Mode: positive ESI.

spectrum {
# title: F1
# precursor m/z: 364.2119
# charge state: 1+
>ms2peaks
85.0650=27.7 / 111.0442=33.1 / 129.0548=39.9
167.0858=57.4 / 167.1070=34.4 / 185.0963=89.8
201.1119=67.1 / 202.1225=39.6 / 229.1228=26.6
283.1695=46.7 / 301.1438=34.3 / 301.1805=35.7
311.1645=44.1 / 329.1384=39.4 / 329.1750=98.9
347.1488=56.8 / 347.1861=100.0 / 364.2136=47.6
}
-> Fragments: 347.1861 C20H27O5+, 329.1750 C20H25O4+, 185.0963 C13H13O+. The ion is C20H30NO5+. Estimated probability 1.00. Retention 7.5 min.

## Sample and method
Source given for the study: environmental samples
Instrument: Q Exactive
Study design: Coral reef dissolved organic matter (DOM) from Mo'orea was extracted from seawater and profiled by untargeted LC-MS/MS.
Method: Q Exactive LC-MS/MS, PPL extract
Setting: coral reef, Mo'orea
Material: seawater DOM (PPL extract)
Data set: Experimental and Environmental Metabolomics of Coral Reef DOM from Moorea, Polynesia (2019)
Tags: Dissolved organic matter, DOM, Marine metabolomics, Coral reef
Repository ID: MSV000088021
